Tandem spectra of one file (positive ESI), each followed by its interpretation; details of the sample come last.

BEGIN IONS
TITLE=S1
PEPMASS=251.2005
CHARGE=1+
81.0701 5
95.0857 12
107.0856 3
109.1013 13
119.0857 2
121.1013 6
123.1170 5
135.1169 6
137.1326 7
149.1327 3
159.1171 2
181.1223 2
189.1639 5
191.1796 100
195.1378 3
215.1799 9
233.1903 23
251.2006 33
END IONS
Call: C16H26O2, seen as [M+H]+. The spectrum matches Sclareolide, C12CCC3(C)OC(=O)CC3C1(C)CCCC2(C)C (MSI level 2). Belongs to Organoheterocyclic compounds / Naphthofurans. Retention 5.3 min.
Peaks: 81.0701 C6H9+ (loss of C10H18O2); 95.0857 C7H11+ (loss of C9H16O2); 107.0856 C8H11+ (loss of C8H16O2); 109.1013 C8H13+ (loss of C8H14O2); 119.0857 C9H11+ (loss of C7H16O2); 121.1013 C9H13+ (loss of C7H14O2); 123.1170 C9H15+ (loss of C7H12O2); 135.1169 C10H15+ (loss of C6H12O2); 137.1326 C10H17+ (loss of C6H10O2); 149.1327 C11H17+ (loss of C5H10O2); 181.1223 C11H17O2+ (loss of C5H10); 189.1639 C14H21+ (loss of C2H6O2); 191.1796 C14H23+ (loss of C2H4O2); 195.1378 C12H19O2+ (loss of C4H8); 215.1799 C16H23+ (loss of 2 H2O); 233.1903 C16H25O+ (loss of H2O); 251.2006 precursor

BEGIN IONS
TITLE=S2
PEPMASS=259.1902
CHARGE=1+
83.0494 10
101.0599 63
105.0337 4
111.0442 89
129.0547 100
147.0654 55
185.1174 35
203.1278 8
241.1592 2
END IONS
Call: Neutral formula C14H26O4 ([M+H]+); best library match dibutyladipate, SMILES CCCCOC(=O)CCCCC(=O)OCCCC. Stereochemistry is not determined. (Fatty Acyls). Retention 5.3 min.
Peaks: 83.0494 C5H7O+ (loss of C9H20O3); 101.0599 C5H9O2+ from *C(=O)OCCCC; 105.0337 C7H5O+ (loss of C7H22O3); 111.0442 C6H7O2+ (loss of C8H20O2); 129.0547 C6H9O3+ (loss of C8H18O); 147.0654 C6H11O4+ (loss of C8H16); 185.1174 C10H17O3+ from *C(=O)CCCCC(=O)OCCCC; 203.1278 C10H19O4+ from *OC(=O)CCCCC(=O)OCCCC

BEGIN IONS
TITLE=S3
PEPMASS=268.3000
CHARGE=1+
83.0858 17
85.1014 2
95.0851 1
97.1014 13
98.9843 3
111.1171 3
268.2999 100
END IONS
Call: The ion is C18H38N+. (p = 1.00). Retention 5.3 min.
Peaks: 83.0858 C6H11+ (loss of C12H27N); 85.1014 C6H13+ (loss of C12H25N); 95.0851 C7H11+ (loss of C11H27N); 97.1014 C7H13+ (loss of C11H25N); 111.1171 C8H15+ (loss of C10H23N); 268.2999 precursor

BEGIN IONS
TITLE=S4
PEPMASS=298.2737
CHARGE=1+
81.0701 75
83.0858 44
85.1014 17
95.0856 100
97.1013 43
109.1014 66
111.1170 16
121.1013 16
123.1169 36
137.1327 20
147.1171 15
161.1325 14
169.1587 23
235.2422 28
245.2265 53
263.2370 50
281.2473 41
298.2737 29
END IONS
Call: The ion is C18H36NO2+. Likely class: Fatty Acyls. (p = 1.00). Retention 5.4 min.
Peaks: 81.0701 C6H9+; 83.0858 C6H11+; 85.1014 C6H13+; 95.0856 C7H11+; 97.1013 C7H13+; 109.1014 C8H13+ (loss of C10H23NO2); 111.1170 C8H15+ (loss of C10H21NO2); 121.1013 C9H13+ (loss of C9H23NO2); 123.1169 C9H15+ (loss of C9H21NO2); 137.1327 C10H17+ (loss of C8H19NO2); 147.1171 C11H15+ (loss of C7H21NO2); 161.1325 C12H17+ (loss of C6H19NO2); 169.1587 C11H21O+ (loss of C7H15NO); 235.2422 C17H31+ (loss of CH5NO2); 245.2265 C18H29+ (loss of 2 H2O + NH3); 263.2370 C18H31O+ (loss of H2O + NH3); 281.2473 C18H33O2+ (loss of NH3); 298.2737 precursor

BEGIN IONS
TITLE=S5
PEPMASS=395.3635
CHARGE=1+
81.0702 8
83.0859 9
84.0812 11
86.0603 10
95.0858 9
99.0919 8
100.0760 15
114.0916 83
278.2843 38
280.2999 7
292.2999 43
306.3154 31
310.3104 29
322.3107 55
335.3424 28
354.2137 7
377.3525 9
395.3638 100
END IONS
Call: The ion is C24H47N2O2+. (p = 0.97). Retention 5.4 min.
Peaks: 81.0702 C6H9+; 83.0859 C6H11+; 84.0812 C5H10N+; 86.0603 C4H8NO+; 95.0858 C7H11+; 99.0919 C5H11N2+; 100.0760 C5H10NO+; 114.0916 C6H12NO+; 278.2843 C19H36N+ (loss of C5H11NO2); 280.2999 C19H38N+ (loss of C5H9NO2); 292.2999 C20H38N+ (loss of C4H9NO2); 306.3154 C21H40N+ (loss of C3H7NO2); 310.3104 C20H40NO+ (loss of C4H7NO); 322.3107 C21H40NO+ (loss of C3H7NO); 335.3424 C22H43N2+ (loss of C2H4O2); 377.3525 C24H45N2O+ (loss of H2O); 395.3638 precursor

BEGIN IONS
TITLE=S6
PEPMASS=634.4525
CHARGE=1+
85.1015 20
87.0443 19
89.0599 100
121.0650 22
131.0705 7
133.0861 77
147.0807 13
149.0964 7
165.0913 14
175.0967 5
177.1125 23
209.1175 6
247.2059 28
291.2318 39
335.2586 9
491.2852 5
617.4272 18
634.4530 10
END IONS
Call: Putatively Nonoxynol-9 (C33H60O10, [M+NH4]+): C(CO)OCCOCCOCCOCCOCCOCCOCCOCCOc1ccc(CCCCCCCCC)cc1 Regioisomers cannot be ruled out by MS2. Compound class: Phenol ethers. Retention 5.4 min.
Peaks: 85.1015 C6H13+ from *CCCCCC; 87.0443 C4H7O2+; 89.0599 C4H9O2+ from *CCOCCO; 121.0650 C8H9O+; 131.0705 C6H11O3+; 133.0861 C6H13O3+ from *CCOCCOCCO; 147.0807 C10H11O+; 149.0964 C10H13O+; 165.0913 C10H13O2+; 175.0967 C8H15O4+; 177.1125 C8H17O4+ from *CCOCCOCCOCCO; 209.1175 C12H17O3+; 247.2059 C17H27O+ from *CCOc1ccc(CCCCCCCCC)cc1; 291.2318 C19H31O2+ from *CCOCCOc1ccc(CCCCCCCCC)cc1; 335.2586 C21H35O3+ from *CCOCCOCCOc1ccc(CCCCCCCCC)cc1; 491.2852 C24H43O10+ from *c1ccc(OCCOCCOCCOCCOCCOCCOCCOCCOCCO)cc1; 617.4272 C33H61O10+ (loss of NH3); 634.4530 precursor

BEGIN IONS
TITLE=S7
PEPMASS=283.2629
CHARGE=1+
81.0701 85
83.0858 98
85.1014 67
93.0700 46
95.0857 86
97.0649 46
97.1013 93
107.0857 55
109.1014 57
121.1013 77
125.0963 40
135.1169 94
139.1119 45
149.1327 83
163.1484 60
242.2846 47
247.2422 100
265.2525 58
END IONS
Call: The ion is C18H35O2+. (p = 1.00). Retention 5.4 min.
Peaks: 81.0701 C6H9+; 83.0858 C6H11+; 85.1014 C6H13+ (loss of C12H22O2); 93.0700 C7H9+ (loss of C11H26O2); 95.0857 C7H11+ (loss of C11H24O2); 97.0649 C6H9O+ (loss of C12H26O); 97.1013 C7H13+ (loss of C11H22O2); 107.0857 C8H11+ (loss of C10H24O2); 109.1014 C8H13+ (loss of C10H22O2); 121.1013 C9H13+ (loss of C9H22O2); 125.0963 C8H13O+ (loss of C10H22O); 135.1169 C10H15+ (loss of C8H20O2); 139.1119 C9H15O+ (loss of C9H20O); 149.1327 C11H17+ (loss of C7H18O2); 247.2422 C18H31+ (loss of 2 H2O); 265.2525 C18H33O+ (loss of H2O)

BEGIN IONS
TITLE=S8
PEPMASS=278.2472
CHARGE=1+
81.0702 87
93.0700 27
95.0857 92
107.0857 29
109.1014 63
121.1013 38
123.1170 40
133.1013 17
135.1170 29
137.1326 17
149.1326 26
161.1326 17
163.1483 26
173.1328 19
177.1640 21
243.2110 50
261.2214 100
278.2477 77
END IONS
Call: The ion is C18H32NO+. (p = 0.96). Retention 5.4 min.
Peaks: 81.0702 C6H9+ (loss of C12H23NO); 93.0700 C7H9+ (loss of C11H23NO); 95.0857 C7H11+ (loss of C11H21NO); 107.0857 C8H11+ (loss of C10H21NO); 109.1014 C8H13+ (loss of C10H19NO); 121.1013 C9H13+ (loss of C9H19NO); 123.1170 C9H15+ (loss of C9H17NO); 133.1013 C10H13+ (loss of C8H19NO); 135.1170 C10H15+ (loss of C8H17NO); 137.1326 C10H17+ (loss of C8H15NO); 149.1326 C11H17+ (loss of C7H15NO); 161.1326 C12H17+ (loss of C6H15NO); 163.1483 C12H19+ (loss of C6H13NO); 177.1640 C13H21+ (loss of C5H11NO); 243.2110 C18H27+ (loss of H2O + NH3); 261.2214 C18H29O+ (loss of NH3); 278.2477 precursor

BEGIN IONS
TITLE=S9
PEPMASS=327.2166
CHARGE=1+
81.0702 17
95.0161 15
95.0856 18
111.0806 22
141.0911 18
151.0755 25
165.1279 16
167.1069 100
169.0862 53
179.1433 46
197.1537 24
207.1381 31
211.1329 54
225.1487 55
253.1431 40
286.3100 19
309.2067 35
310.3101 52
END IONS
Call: Tentative composition C18H31O5+. (p = 0.77). Retention 5.4 min.
Peaks: 81.0702 C6H9+; 95.0856 C7H11+; 111.0806 C7H11O+; 141.0911 C8H13O2+ (loss of C10H18O3); 151.0755 C9H11O2+ (loss of C9H20O3); 165.1279 C11H17O+ (loss of C7H14O4); 167.1069 C10H15O2+ (loss of C8H16O3); 169.0862 C9H13O3+ (loss of C9H18O2); 179.1433 C12H19O+ (loss of C6H12O4); 197.1537 C12H21O2+ (loss of C6H10O3); 207.1381 C13H19O2+ (loss of C5H12O3); 211.1329 C12H19O3+ (loss of C6H12O2); 225.1487 C13H21O3+ (loss of C5H10O2); 253.1431 C14H21O4+ (loss of C4H10O); 309.2067 C18H29O4+ (loss of H2O)

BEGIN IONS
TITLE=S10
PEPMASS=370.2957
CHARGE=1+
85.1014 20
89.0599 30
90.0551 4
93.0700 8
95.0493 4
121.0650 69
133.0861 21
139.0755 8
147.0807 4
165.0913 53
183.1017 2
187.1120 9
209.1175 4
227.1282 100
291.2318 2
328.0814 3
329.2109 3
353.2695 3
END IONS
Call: C21H40NO4+; most likely C21H36O4 as [M+NH4]+. No structure assigned. Likely class: Phenol ethers. (p = 0.99). Retention 5.4 min.
Peaks: 85.1014 C6H13+; 93.0700 C7H9+; 121.0650 C8H9O+; 139.0755 C8H11O2+; 147.0807 C10H11O+; 165.0913 C10H13O2+; 187.1120 C13H15O+ (loss of C8H25NO3); 227.1282 C12H19O4+ (loss of C9H21N)
Ranked candidates for C21H36O4 [M+NH4]+: 0.29 CCCCCCC(C)(C)c1ccc(OCCOCCOCCO)cc1; 0.71 other

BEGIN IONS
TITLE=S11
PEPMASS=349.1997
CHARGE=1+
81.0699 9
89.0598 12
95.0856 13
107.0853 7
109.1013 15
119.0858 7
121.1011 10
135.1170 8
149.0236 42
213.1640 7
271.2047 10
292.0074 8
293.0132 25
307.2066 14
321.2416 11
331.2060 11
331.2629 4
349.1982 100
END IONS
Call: C18H30NaO5+; most likely C18H30O5 as [M+Na]+. No structure assigned. Another ion of the same compound would help confirm this. (p = 0.91). Retention 5.4 min.
Peaks: 81.0699 C6H9+; 95.0856 C7H11+; 107.0853 C8H11+; 109.1013 C8H13+; 119.0858 C9H11+; 121.1011 C9H13+; 135.1170 C10H15+; 149.0236 C8H5O3+; 213.1640 C16H21+ (loss of C2H9NaO5); 271.2047 C17H28NaO+ (loss of CH2O4); 349.1982 precursor

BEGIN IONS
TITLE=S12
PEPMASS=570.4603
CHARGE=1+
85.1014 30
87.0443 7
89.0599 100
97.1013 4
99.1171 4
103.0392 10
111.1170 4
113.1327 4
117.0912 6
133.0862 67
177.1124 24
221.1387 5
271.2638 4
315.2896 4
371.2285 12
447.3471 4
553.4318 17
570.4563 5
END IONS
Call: Level 3: related to the [M+NH4]+ ion of Polidocanol, CCCCCCCCCCCCOCCOCCOCCOCCOCCOCCOCCOCCOCCO, with -CH2O (-30.0106 Da). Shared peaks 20, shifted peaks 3. Ion C29H64NO9+, neutral C29H60O9. Treat the relationship as a lead only. Retention 5.5 min.
Peaks: 85.1014 C6H13+; 87.0443 C4H7O2+; 89.0599 C4H9O2+; 97.1013 C7H13+; 99.1171 C7H15+; 111.1170 C8H15+; 113.1327 C8H17+; 117.0912 C6H13O2+; 133.0862 C6H13O3+; 177.1124 C8H17O4+; 221.1387 C10H21O5+; 271.2638 C17H35O2+; 371.2285 C16H35O9+ (loss of C13H29N); 553.4318 C29H61O9+ (loss of NH3); 570.4563 precursor

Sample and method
Organism or sample type: Amycolatopsis
Mass spectrometer: Q-Exactive
Study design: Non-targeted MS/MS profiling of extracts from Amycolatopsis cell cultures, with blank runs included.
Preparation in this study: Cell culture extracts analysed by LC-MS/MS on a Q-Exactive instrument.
Method: Q-Exactive LC-MS/MS
Material: cell culture extract
Study: Amycolatopsis Extracts
